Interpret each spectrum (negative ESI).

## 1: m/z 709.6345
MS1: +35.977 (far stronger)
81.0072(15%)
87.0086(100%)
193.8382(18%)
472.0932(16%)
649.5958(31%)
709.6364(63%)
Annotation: Unknown. Retention 17.3 min. Energy setting: 30.

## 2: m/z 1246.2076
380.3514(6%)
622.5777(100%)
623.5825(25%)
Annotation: Not annotated. Retention 17.3 min. Energy setting: 30.

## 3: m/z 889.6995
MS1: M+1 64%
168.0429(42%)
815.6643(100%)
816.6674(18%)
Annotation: [M+CH3COO]- of SM 42:1;O3, C47H95N2O7P. Estimated probability 0.96. Retention 17.3 min. Energy setting: 30.

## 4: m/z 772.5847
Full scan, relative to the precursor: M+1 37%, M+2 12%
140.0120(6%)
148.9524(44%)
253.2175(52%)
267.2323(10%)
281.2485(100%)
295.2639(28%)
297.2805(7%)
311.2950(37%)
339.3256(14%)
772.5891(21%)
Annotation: PE 38:1, C43H84NO8P, [M-H]-; phosphatidylethanolamine by its class-specific fragments. Retention 17.3 min. Energy setting: 30.

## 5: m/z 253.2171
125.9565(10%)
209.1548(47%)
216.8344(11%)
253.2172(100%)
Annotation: The ion is C16H29O2-. May be an in-source fragment. Estimated probability 0.92. Retention 17.3 min. Energy setting: 30.

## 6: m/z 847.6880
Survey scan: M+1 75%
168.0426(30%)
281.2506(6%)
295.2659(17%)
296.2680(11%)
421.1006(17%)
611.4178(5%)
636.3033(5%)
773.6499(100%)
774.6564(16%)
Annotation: No annotation. Retention 17.3 min. Energy setting: 30.

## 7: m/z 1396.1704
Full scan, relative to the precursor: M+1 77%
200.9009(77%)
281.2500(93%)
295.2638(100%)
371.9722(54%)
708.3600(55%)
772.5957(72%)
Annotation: Unassigned. Retention 17.3 min. Energy setting: 30.

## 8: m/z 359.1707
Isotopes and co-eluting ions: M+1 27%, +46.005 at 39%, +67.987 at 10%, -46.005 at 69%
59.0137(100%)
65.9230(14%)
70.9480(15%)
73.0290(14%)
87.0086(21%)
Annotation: The ion is C17H27O8-. Estimated probability 0.95. Retention 17.3 min. Energy setting: 30.

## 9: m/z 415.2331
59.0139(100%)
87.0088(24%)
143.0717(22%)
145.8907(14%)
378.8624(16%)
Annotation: Peaks explained: 143.0717 C7H11O3-, 87.0088 C3H3O3-, 59.0139 C2H3O2-. The ion is C21H35O8-. Estimated probability 0.93. Retention 17.3 min. Energy setting: 30.

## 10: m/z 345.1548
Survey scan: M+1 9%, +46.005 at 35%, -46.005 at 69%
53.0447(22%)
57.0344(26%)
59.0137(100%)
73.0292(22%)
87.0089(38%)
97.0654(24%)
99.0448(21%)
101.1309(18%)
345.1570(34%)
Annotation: Assigned ions: 97.0654 C6H9O-, 87.0089 C3H3O3-, 59.0137 C2H3O2-, 57.0344 C3H5O-. The ion is C16H25O8-. Estimated probability 0.97. Retention 17.3 min. Energy setting: 30.

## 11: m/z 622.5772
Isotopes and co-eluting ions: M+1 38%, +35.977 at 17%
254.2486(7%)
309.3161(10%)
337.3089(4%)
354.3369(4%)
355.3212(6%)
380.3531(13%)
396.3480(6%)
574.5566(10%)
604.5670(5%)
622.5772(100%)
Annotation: Main product ions: 574.5566 C38H72NO2-, 380.3531 C24H46NO2-, 309.3161 C21H41O-. The ion is C39H76NO4-. Estimated probability 1.00. Retention 17.3 min. Energy setting: 30.

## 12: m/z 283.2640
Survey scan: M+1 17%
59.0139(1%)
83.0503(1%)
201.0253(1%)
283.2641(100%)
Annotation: The ion is C18H35O2-. May be an in-source fragment. Estimated probability 0.98. Retention 17.3 min. Energy setting: 30.

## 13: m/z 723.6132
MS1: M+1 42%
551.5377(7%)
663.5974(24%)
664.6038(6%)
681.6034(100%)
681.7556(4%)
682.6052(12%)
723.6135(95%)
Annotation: No annotation. Retention 17.3 min. Energy setting: 30.

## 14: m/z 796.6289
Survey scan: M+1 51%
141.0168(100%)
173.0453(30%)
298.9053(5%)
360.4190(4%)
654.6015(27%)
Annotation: No confident match or formula. Retention 17.3 min. Energy setting: 30.

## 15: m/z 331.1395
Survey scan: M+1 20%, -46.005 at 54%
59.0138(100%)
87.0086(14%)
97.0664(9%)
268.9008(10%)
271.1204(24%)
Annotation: Fragment formulas: 87.0086 C3H3O3-, 59.0138 C2H3O2-. The ion is C15H23O8-. Estimated probability 0.99. Retention 17.3 min. Energy setting: 30.

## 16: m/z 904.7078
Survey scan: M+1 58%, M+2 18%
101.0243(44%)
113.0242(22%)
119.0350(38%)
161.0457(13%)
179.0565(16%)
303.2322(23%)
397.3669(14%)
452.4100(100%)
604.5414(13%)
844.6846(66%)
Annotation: Ion C50H98NO12-, likely [M+CH3COO]- of C48H95NO10; structure open. Estimated probability 0.94. Retention 17.3 min. Energy setting: 30.

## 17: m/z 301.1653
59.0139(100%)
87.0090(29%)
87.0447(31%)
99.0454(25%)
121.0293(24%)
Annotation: Peaks explained: 99.0454 C5H7O2-, 87.0447 C4H7O2-, 87.0090 C3H3O3-, 59.0139 C2H3O2-. The ion is C15H25O6-. Estimated probability 0.99. Retention 17.3 min. Energy setting: 30.

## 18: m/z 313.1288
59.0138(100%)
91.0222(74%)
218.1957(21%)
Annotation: The ion is C15H21O7-. Another ion of the same compound would help confirm this. Estimated probability 0.97. Retention 17.3 min. Energy setting: 30.

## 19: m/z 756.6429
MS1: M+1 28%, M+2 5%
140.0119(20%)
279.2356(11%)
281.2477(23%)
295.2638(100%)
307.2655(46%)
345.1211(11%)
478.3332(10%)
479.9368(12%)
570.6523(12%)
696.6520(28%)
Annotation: Not annotated. Retention 17.3 min. Energy setting: 30.

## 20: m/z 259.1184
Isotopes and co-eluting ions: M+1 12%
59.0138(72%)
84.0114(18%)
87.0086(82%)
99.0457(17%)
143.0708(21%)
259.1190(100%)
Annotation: The ion is C12H19O6-. Estimated probability 1.00. Retention 17.3 min. Energy setting: 30.

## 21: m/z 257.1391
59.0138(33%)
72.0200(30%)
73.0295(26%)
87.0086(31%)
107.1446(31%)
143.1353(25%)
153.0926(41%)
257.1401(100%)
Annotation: The ion is C13H21O5-. Estimated probability 0.95. Retention 17.3 min. Energy setting: 30.

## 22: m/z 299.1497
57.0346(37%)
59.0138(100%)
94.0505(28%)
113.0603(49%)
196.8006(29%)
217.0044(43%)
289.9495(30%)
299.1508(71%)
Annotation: The ion is C15H23O6-. Another ion of the same compound would help confirm this. Estimated probability 0.93. Retention 17.3 min. Energy setting: 30.

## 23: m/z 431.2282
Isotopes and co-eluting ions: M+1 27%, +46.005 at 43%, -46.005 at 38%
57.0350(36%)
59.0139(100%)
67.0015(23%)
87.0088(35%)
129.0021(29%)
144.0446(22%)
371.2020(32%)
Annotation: The ion is C21H35O9-. Estimated probability 1.00. Retention 17.3 min. Energy setting: 30.

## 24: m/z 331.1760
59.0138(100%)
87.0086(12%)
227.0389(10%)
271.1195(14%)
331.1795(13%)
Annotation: The ion is C16H27O7-. Estimated probability 0.98. Retention 17.4 min. Energy setting: 30.

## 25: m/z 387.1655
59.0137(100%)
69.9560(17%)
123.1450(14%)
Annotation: The ion is C18H27O9-. Estimated probability 0.92. Retention 17.4 min. Energy setting: 30.

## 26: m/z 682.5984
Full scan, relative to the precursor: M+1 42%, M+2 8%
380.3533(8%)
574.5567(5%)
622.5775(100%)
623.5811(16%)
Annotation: The ion is C41H80NO6-. Estimated probability 1.00. Retention 17.4 min. Energy setting: 30.

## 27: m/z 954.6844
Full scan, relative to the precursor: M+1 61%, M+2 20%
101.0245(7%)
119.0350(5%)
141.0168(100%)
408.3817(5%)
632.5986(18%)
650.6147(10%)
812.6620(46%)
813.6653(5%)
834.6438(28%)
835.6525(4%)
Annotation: Not annotated. Retention 17.4 min. Energy setting: 30.

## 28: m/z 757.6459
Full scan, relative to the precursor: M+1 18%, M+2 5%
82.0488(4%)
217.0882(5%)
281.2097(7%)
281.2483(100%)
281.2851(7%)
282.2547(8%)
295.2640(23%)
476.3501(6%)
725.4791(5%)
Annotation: Not annotated. Retention 17.4 min. Energy setting: 30.

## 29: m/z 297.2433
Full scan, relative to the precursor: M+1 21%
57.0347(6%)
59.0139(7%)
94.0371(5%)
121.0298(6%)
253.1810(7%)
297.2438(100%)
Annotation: Fragments: 253.1810 C15H25O3-, 59.0139 C2H3O2-. The ion is C18H33O3-. Estimated probability 0.94. Retention 17.4 min. Energy setting: 30.

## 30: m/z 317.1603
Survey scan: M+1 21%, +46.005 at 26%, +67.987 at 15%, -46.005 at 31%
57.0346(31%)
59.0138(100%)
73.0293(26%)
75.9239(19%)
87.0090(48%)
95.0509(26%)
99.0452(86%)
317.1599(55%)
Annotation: The ion is C15H25O7-. Estimated probability 0.92. Retention 17.4 min. Energy setting: 30.

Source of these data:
Source: Caenorhabditis elegans
Instrument: Thermo Orbitrap ID-X Tribrid
Preparation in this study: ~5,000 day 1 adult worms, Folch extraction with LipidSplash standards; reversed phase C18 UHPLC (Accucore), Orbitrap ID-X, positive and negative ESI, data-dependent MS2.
This injection: medium: NGM plates with OP50, 51 mM NaCl; genotype: wild type; method: negative mode lipidomics, C18; material: whole worms (day 1 adults); time: day 1 adult
Data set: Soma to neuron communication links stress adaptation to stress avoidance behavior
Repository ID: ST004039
